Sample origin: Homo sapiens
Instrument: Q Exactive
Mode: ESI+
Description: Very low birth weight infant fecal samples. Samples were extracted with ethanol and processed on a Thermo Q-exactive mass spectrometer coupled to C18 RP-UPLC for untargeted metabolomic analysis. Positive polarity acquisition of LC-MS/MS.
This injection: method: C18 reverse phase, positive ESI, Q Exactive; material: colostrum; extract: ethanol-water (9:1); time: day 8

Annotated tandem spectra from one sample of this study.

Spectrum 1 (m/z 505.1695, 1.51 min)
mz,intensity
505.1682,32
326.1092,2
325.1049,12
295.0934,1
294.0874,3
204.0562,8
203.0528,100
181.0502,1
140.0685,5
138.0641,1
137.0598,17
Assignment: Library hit: Hovetrichoside A; C23H30O11; [M+Na]+; COc1cc(C(CO)C(OC2OC(CO)C(O)C(O)C2O)c2ccc(O)c(OC)c2)ccc1O. Stereochemistry is not determined.

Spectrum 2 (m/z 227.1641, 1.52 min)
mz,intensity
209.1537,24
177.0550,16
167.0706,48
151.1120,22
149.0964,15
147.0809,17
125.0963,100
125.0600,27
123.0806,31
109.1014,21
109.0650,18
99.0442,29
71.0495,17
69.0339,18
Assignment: Assigned ions: 125.0963 C8H13O+, 125.0600 C7H9O2+, 123.0806 C8H11O+, 99.0442 C5H7O2+. Ion C13H23O3+, likely [M+H]+ of C13H22O3; structure open. Confidence 0.93.

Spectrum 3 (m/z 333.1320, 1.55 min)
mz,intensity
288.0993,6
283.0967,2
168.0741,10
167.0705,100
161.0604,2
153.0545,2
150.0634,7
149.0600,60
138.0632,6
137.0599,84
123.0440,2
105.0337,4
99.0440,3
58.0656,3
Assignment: Main product ions: 167.0705 C9H11O3+, 149.0600 C9H9O2+, 137.0599 C8H9O2+, 105.0337 C7H5O+. The ion is C18H21O6+. Confidence 1.00.

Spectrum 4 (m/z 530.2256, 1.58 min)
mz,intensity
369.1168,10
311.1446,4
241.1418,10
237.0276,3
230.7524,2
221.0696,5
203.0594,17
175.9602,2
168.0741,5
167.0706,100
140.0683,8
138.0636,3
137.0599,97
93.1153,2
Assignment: Peaks explained: 167.0706 C9H11O3+, 137.0599 C8H9O2+. Ion C24H36NO12+, likely [M+NH4]+ of C24H32O12; structure open. Confidence 0.96.

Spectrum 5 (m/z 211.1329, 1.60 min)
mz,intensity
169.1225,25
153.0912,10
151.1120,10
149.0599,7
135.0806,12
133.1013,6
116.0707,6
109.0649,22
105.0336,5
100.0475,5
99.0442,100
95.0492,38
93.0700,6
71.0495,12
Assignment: The ion is C12H19O3+. Confidence 1.00.

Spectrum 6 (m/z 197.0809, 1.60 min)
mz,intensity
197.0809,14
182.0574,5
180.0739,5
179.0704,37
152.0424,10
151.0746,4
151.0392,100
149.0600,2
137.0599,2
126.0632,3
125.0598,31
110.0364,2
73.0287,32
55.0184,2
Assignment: The ion is C10H13O4+. Likely class: Organooxygen compounds. Confidence 1.00.

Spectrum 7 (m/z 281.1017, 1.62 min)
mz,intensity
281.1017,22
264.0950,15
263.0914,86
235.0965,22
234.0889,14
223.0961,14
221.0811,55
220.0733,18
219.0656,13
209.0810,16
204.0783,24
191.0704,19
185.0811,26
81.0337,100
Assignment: The ion is C14H17O6+. Confidence 0.99.

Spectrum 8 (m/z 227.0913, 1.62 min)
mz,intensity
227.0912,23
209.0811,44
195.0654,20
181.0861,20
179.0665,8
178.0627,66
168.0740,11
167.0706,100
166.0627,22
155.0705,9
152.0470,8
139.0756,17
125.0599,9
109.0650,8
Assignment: Fragments: 209.0811 C11H13O4+, 181.0861 C10H13O3+, 167.0706 C9H11O3+. The ion is C11H15O5+. Confidence 1.00.

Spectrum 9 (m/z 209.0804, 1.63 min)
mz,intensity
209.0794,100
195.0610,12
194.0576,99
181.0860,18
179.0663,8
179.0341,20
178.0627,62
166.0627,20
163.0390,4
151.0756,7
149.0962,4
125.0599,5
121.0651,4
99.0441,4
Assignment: Unassigned.

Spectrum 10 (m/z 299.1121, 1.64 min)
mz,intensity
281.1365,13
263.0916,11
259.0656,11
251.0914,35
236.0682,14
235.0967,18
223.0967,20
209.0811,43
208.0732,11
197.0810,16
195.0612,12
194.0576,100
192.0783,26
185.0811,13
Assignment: The ion is C14H19O7+. Confidence 0.98.

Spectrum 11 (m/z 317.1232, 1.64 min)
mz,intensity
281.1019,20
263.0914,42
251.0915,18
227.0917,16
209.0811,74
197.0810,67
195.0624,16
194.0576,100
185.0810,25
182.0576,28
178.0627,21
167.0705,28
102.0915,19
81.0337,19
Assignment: Ion C14H21O8+, likely [M+H]+ of C14H20O8; structure open. Confidence 0.96.

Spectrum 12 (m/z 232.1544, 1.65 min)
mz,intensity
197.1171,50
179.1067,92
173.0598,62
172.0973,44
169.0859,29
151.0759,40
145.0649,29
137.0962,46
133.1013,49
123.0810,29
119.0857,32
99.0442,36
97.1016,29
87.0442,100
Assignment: Fragments: 197.1171 C11H17O3+, 179.1067 C11H15O2+, 172.0973 C8H14NO3+, 137.0962 C9H13O+, 133.1013 C10H13+, 87.0442 C4H7O2+. The ion is C11H22NO4+. Confidence 1.00.

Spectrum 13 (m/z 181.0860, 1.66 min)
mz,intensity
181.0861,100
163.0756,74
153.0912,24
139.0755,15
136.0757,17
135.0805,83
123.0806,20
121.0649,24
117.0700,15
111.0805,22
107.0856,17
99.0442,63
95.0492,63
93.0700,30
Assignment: The ion is C10H13O3+. Confidence 1.00.

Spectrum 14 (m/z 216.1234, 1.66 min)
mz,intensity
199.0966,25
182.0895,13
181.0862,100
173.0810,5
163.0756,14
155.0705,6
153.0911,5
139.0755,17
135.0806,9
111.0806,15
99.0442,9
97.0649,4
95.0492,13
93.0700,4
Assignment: Assigned ions: 199.0966 C10H15O4+, 181.0862 C10H13O3+, 163.0756 C10H11O2+, 139.0755 C8H11O2+, 111.0806 C7H11O+, 95.0492 C6H7O+. Ion C10H18NO4+, likely [M+NH4]+ of C10H14O4; structure open. Confidence 0.96.
Ranked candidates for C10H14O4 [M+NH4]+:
1-(2-methyl-5-oxooxolan-2-yl)pentane-1,4-dione, CC(=O)CCC(=O)C1(C)CCC(=O)O1: 0.15
5-methyl-5-[(5-oxooxolan-2-yl)methyl]oxolan-2-one, CC1(CC2CCC(=O)O2)CCC(=O)O1: 0.03
not listed: 0.82

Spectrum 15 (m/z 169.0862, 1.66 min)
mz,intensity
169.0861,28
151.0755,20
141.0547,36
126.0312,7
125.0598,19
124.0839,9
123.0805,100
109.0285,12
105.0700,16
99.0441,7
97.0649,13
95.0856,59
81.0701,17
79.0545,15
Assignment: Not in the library, but it fragments like Terrein (CCCC1CC(=O)C(=O)C1=O) offset by +14.0157 = +CH2. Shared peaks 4, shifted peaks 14. Formula C9H12O3, [M+H]+. The formula is firmer than the structure. Co-elutes with 12, which gives this ion as a fragment: possibly formed in the source.

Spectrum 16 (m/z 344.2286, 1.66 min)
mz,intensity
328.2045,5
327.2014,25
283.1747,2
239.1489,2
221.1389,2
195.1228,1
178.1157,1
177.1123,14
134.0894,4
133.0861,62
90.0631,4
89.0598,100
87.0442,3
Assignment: Peaks explained: 327.2014 C14H31O8+, 177.1123 C8H17O4+, 133.0861 C6H13O3+, 89.0598 C4H9O2+. Best structure, with high confidence: heptaethylene glycol, OCCOCCOCCOCCOCCOCCOCCO (C14H30O8, [M+NH4]+). Confidence 0.96.
Ranked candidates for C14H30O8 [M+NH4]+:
heptaethylene glycol, OCCOCCOCCOCCOCCOCCOCCO: 0.96
not listed: 0.04

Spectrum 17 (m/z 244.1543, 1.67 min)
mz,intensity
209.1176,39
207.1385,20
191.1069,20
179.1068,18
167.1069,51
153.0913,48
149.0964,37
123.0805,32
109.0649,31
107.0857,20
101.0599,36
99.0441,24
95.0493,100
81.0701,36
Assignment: Main product ions: 167.1069 C10H15O2+, 153.0913 C9H13O2+, 95.0493 C6H7O+. The ion is C12H22NO4+. Confidence 0.99.

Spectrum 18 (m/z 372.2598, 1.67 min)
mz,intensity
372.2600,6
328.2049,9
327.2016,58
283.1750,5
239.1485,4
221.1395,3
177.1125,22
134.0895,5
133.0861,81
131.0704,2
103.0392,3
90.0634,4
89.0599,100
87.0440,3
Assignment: Ion C16H38NO8+, likely [M+NH4]+ of C16H34O8; structure open. Likely class: Organooxygen compounds. Confidence 0.95.
Ranked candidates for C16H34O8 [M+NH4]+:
CCOCCOCCOCCOCCOCCOCCOCCO: 0.20
not listed: 0.80

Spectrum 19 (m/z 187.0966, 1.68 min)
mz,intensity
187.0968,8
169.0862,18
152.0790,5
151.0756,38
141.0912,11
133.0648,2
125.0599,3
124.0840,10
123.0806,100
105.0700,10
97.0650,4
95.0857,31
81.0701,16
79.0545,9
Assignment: Main product ions: 169.0862 C9H13O3+, 151.0756 C9H11O2+, 141.0912 C8H13O2+, 123.0806 C8H11O+, 95.0857 C7H11+, 81.0701 C6H9+. The ion is C9H15O4+. Confidence 1.00.

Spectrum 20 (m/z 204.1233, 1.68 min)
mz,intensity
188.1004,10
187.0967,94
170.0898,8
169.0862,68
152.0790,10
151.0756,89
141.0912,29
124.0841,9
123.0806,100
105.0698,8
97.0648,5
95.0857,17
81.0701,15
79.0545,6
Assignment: The ion is C9H18NO4+. Confidence 1.00.

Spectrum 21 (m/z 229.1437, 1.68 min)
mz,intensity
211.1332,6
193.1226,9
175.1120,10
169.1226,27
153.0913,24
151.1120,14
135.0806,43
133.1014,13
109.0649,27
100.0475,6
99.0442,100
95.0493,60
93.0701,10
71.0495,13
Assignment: Ion C12H21O4+, likely [M+H]+ of C12H20O4; structure open. Confidence 0.96.

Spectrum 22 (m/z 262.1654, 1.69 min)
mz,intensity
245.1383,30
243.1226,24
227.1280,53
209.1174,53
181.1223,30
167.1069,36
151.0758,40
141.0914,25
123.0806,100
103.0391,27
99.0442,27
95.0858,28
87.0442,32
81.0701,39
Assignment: Fragment formulas: 227.1280 C12H19O4+, 209.1174 C12H17O3+, 151.0758 C9H11O2+, 123.0806 C8H11O+. Ion C12H24NO5+, likely [M+NH4]+ of C12H20O5; structure open. Confidence 0.98.

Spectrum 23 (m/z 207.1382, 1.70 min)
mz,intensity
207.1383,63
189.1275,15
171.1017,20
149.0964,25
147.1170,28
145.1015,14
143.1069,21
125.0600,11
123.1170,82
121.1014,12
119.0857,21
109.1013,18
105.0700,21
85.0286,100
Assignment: Peaks explained: 149.0964 C10H13O+, 147.1170 C11H15+, 123.1170 C9H15+, 85.0286 C4H5O2+. The ion is C13H19O2+. Confidence 1.00.

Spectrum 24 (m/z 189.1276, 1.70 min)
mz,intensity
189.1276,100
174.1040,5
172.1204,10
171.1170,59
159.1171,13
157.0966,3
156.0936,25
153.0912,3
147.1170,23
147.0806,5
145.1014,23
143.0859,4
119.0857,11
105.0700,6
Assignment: Main product ions: 171.1170 C13H15+, 159.1171 C12H15+, 147.1170 C11H15+, 145.1014 C11H13+. The ion is C13H17O+. Confidence 1.00.

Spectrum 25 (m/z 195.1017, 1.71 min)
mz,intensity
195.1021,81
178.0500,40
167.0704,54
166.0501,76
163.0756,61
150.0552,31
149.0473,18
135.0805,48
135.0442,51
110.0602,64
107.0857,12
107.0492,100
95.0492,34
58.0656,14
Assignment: The ion is C11H15O3+. Confidence 0.99.
Ranked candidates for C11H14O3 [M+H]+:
COC(=O)C1=CC(=O)C2CCCCC12: 0.14
ethyl 3-methoxybicyclo[3.2.0]hepta-3,6-diene-1-carboxylate, CCOC(=O)C12C=CC1C=C(OC)C2: 0.11
Methoxyeugenol, C=CCc1cc(OC)c(O)c(OC)c1: 0.03
not listed: 0.72

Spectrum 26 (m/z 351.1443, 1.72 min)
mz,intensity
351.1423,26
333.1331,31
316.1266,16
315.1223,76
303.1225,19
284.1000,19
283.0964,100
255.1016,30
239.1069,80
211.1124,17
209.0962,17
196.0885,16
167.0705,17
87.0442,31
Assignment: Level 4: C18H22O7 | [M+H]+.

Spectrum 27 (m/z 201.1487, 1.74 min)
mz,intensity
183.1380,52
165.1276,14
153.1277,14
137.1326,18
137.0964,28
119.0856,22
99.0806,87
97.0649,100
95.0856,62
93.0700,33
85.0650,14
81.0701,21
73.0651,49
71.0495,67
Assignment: Ion C11H21O3+, likely [M+H]+ of C11H20O3; structure open. Confidence 0.87.

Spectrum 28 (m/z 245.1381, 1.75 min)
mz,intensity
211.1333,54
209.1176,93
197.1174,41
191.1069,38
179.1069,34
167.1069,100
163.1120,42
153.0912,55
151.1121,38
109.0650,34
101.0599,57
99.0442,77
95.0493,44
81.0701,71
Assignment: The ion is C12H21O5+. Confidence 1.00.

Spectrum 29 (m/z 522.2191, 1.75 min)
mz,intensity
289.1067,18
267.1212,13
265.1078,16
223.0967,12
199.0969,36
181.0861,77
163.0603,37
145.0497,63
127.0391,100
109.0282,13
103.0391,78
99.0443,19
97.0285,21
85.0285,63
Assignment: Ion C22H36NO13+, likely [M+NH4]+ of C22H32O13; structure open. Confidence 0.99.

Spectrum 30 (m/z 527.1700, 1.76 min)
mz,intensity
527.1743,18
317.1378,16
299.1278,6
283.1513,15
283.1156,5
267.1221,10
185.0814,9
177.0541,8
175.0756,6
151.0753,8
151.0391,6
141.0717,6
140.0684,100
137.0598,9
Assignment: No annotation.
